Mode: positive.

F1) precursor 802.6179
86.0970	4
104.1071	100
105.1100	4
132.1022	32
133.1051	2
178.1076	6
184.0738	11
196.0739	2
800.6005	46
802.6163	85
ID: Ion C48H84NO8+, likely [M+H]+ of C48H83NO8; structure open. Likely class: Glycerolipids. Estimated probability 0.96. tR 22.3 min.
Peak assignments: 104.1071 C5H14NO+; 132.1022 C6H14NO2+; 178.1076 C7H16NO4+; 802.6163 C48H84NO8+ precursor

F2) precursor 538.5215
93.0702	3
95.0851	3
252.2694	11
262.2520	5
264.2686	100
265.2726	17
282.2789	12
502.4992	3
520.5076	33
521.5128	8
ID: Lipid: Cer 18:1;O2/16:0 (C34H67NO3, [M+H]+). Double-bond positions are not determined. tR 22.3 min.
Peak assignments: 252.2694 C17H34N+; 262.2520 C18H32N+; 264.2686 C18H34N+; 282.2789 C18H36NO+; 520.5076 C34H66NO2+ loss of H2O

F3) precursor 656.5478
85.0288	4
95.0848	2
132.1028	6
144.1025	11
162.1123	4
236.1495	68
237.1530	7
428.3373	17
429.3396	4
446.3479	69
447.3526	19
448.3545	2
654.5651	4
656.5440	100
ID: [M+H]+ of DGTS 28:0, C38H73NO7 (rule-based lipid annotation). tR 22.3 min.
Peak assignments: 85.0288 C4H5O2+; 132.1028 C6H14NO2+; 144.1025 C7H14NO2+; 162.1123 C7H16NO3+; 236.1495 C10H22NO5+; 428.3373 C24H46NO5+; 446.3479 C24H48NO6+; 656.5440 C38H74NO7+ precursor

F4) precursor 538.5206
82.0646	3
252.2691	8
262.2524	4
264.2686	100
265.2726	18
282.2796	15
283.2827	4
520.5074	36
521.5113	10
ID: Fragments are those of a ceramide. Mass fits Cer 18:1;O2/16:0, C34H67NO3, as [M+H]+. tR 22.3 min.
Peak assignments: 252.2691 C17H34N+; 264.2686 C18H34N+; 282.2796 C18H36NO+; 520.5074 C34H66NO2+ loss of H2O

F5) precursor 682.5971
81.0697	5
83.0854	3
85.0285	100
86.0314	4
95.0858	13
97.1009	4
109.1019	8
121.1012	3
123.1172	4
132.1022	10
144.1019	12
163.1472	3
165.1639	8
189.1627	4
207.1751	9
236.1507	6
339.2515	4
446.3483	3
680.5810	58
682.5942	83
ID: The ion is best explained as C41H80NO6+. tR 22.4 min.
Peak assignments: 81.0697 C6H9+; 85.0285 C4H5O2+; 95.0858 C7H11+; 109.1019 C8H13+; 123.1172 C9H15+; 165.1639 C12H21+; 207.1751 C14H23O+; 236.1507 C10H22NO5+; 339.2515 C20H35O4+; 682.5942 C41H80NO6+ precursor

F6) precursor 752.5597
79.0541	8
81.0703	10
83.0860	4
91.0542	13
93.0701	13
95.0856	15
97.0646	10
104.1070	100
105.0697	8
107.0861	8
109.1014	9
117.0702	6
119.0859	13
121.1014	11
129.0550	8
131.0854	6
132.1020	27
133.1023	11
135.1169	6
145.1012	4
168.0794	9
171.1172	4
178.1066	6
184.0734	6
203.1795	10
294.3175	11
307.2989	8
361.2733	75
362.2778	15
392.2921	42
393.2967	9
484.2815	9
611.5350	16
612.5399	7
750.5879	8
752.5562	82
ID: Composition C43H79NO7P+; not identified further. Estimated probability 0.99. tR 22.4 min.
Peak assignments: 79.0541 C6H7+; 81.0703 C6H9+; 91.0542 C7H7+; 93.0701 C7H9+; 95.0856 C7H11+; 97.0646 C6H9O+; 104.1070 C5H14NO+; 105.0697 C8H9+; 107.0861 C8H11+; 109.1014 C8H13+; 117.0702 C9H9+; 119.0859 C9H11+; 121.1014 C9H13+; 129.0550 C6H9O3+; 131.0854 C10H11+; 132.1020 C6H14NO2+; 135.1169 C10H15+; 145.1012 C11H13+; 168.0794 C5H15NO3P+; 171.1172 C13H15+; 178.1066 C7H16NO4+; 203.1795 C15H23+; 294.3175 C20H40N+; 307.2989 C21H39O+; 361.2733 C23H37O3+; 392.2921 C20H43NO4P+; 484.2815 C25H43NO6P+; 752.5562 C43H79NO7P+ precursor

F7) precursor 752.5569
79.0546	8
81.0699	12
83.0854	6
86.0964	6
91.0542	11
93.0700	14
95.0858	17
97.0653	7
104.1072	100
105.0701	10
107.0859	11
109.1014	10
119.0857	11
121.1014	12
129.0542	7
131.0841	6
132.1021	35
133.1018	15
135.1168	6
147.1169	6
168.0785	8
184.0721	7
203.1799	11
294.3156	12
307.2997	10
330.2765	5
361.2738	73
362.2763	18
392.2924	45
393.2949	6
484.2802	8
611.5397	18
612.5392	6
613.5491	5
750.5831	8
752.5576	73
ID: Composition C43H79NO7P+; not identified further. Likely class: Glycerophospholipids. Estimated probability 0.99. tR 22.4 min.
Peak assignments: 79.0546 C6H7+; 81.0699 C6H9+; 83.0854 C6H11+; 86.0964 C5H12N+; 91.0542 C7H7+; 93.0700 C7H9+; 95.0858 C7H11+; 97.0653 C6H9O+; 104.1072 C5H14NO+; 105.0701 C8H9+; 107.0859 C8H11+; 109.1014 C8H13+; 119.0857 C9H11+; 121.1014 C9H13+; 129.0542 C6H9O3+; 132.1021 C6H14NO2+; 133.1018 C10H13+; 135.1168 C10H15+; 147.1169 C11H15+; 168.0785 C5H15NO3P+; 203.1799 C15H23+; 294.3156 C20H40N+; 307.2997 C21H39O+; 361.2738 C23H37O3+; 392.2924 C20H43NO4P+; 484.2802 C25H43NO6P+; 611.5397 C41H71O3+ loss of C2H8NO4P; 752.5576 C43H79NO7P+ precursor

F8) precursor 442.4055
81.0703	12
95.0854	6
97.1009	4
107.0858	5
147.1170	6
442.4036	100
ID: Composition C30H52NO+; not identified further. Estimated probability 0.99. tR 22.4 min.
Peak assignments: 81.0703 C6H9+; 95.0854 C7H11+; 97.1009 C7H13+; 107.0858 C8H11+; 147.1170 C11H15+; 442.4036 C30H52NO+ precursor

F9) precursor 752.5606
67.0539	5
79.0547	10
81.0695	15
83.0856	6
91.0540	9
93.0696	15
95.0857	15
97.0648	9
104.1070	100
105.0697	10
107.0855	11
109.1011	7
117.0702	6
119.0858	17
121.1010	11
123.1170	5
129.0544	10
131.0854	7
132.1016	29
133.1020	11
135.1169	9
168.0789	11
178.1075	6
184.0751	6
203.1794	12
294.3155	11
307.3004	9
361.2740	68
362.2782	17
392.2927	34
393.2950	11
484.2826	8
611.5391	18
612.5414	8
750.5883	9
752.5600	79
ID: Composition C43H79NO7P+; not identified further. Likely class: Glycerophospholipids. Estimated probability 0.99. tR 22.4 min.
Peak assignments: 67.0539 C5H7+; 79.0547 C6H7+; 81.0695 C6H9+; 83.0856 C6H11+; 91.0540 C7H7+; 93.0696 C7H9+; 95.0857 C7H11+; 97.0648 C6H9O+; 104.1070 C5H14NO+; 105.0697 C8H9+; 107.0855 C8H11+; 109.1011 C8H13+; 117.0702 C9H9+; 119.0858 C9H11+; 121.1010 C9H13+; 123.1170 C9H15+; 129.0544 C6H9O3+; 131.0854 C10H11+; 132.1016 C6H14NO2+; 135.1169 C10H15+; 168.0789 C5H15NO3P+; 178.1075 C7H16NO4+; 203.1794 C15H23+; 294.3155 C20H40N+; 307.3004 C21H39O+; 361.2740 C23H37O3+; 484.2826 C25H43NO6P+; 611.5391 C41H71O3+ loss of C2H8NO4P; 752.5600 C43H79NO7P+ precursor

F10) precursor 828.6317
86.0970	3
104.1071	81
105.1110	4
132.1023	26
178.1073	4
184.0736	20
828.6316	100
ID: Best ion formula, uncertain: C50H86NO8+. tR 22.5 min.
Peak assignments: 104.1071 C5H14NO+; 132.1023 C6H14NO2+; 178.1073 C7H16NO4+; 828.6316 C50H86NO8+ precursor

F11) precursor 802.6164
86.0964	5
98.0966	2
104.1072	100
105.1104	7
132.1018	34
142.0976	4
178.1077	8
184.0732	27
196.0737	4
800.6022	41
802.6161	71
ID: Ion C48H84NO8+, likely [M+H]+ of C48H83NO8; structure open. Likely class: Glycerolipids. Estimated probability 0.96. tR 22.5 min.
Peak assignments: 86.0964 C5H12N+; 104.1072 C5H14NO+; 132.1018 C6H14NO2+; 178.1077 C7H16NO4+; 802.6161 C48H84NO8+ precursor

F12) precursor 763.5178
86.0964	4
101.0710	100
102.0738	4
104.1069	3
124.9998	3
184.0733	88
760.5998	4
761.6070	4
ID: Unknown. tR 22.6 min.

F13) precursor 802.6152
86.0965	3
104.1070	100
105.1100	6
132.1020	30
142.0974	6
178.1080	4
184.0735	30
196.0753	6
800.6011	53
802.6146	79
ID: Ion C48H84NO8+, likely [M+H]+ of C48H83NO8; structure open. Likely class: Glycerolipids. Estimated probability 0.96. tR 22.6 min.
Peak assignments: 104.1070 C5H14NO+; 132.1020 C6H14NO2+; 178.1080 C7H16NO4+; 196.0753 C13H10NO+; 802.6146 C48H84NO8+ precursor

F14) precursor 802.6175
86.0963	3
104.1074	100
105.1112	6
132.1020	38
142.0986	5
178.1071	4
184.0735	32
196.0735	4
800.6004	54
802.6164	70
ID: Unassigned. tR 22.6 min.

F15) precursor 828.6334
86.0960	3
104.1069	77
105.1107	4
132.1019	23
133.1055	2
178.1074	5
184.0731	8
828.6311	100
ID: Best ion formula, uncertain: C50H86NO8+. tR 22.7 min.
Peak assignments: 86.0960 C5H12N+; 104.1069 C5H14NO+; 132.1019 C6H14NO2+; 178.1074 C7H16NO4+; 828.6311 C50H86NO8+ precursor

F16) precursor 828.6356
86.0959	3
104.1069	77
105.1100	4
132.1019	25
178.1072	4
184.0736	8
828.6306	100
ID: Best ion formula, uncertain: C50H86NO8+. tR 22.7 min.
Peak assignments: 86.0959 C5H12N+; 104.1069 C5H14NO+; 132.1019 C6H14NO2+; 178.1072 C7H16NO4+; 828.6306 C50H86NO8+ precursor

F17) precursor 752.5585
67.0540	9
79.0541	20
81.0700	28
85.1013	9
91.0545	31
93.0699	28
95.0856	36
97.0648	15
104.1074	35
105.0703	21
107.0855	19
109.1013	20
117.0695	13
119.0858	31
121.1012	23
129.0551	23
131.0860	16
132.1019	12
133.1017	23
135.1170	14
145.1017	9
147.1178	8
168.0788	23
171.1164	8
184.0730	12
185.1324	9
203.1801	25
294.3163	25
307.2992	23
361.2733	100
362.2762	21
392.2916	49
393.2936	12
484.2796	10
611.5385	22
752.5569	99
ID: Composition C43H79NO7P+; not identified further. Likely class: Glycerophospholipids. Estimated probability 1.00. tR 22.9 min.
Peak assignments: 67.0540 C5H7+; 79.0541 C6H7+; 81.0700 C6H9+; 85.1013 C6H13+; 91.0545 C7H7+; 93.0699 C7H9+; 95.0856 C7H11+; 97.0648 C6H9O+; 104.1074 C5H14NO+; 105.0703 C8H9+; 107.0855 C8H11+; 109.1013 C8H13+; 117.0695 C9H9+; 119.0858 C9H11+; 121.1012 C9H13+; 129.0551 C6H9O3+; 131.0860 C10H11+; 132.1019 C6H14NO2+; 133.1017 C10H13+; 135.1170 C10H15+; 145.1017 C11H13+; 147.1178 C11H15+; 168.0788 C5H15NO3P+; 171.1164 C13H15+; 185.1324 C14H17+; 203.1801 C15H23+; 294.3163 C20H40N+; 307.2992 C21H39O+; 361.2733 C23H37O3+; 392.2916 C20H43NO4P+; 484.2796 C25H43NO6P+; 611.5385 C41H71O3+ loss of C2H8NO4P; 752.5569 C43H79NO7P+ precursor

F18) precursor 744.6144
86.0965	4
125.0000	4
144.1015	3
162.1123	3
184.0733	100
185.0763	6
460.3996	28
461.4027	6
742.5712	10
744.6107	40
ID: Not annotated. tR 22.9 min.

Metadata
Organism or sample type: Orbicella faveolata
Mass spectrometer: impact II
Study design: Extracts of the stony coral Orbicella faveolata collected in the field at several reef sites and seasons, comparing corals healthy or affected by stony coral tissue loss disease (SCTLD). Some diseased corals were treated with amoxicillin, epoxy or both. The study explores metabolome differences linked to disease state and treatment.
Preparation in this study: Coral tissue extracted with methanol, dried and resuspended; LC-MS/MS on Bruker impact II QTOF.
Time: Winter
Treatment: amoxicillin
Health: healthy (SCTLD absent)
Material: coral tissue extract
Setting: ECA
Title: Orbicella faveolata Coral Study (NSU Summer and Fall samples)
Repository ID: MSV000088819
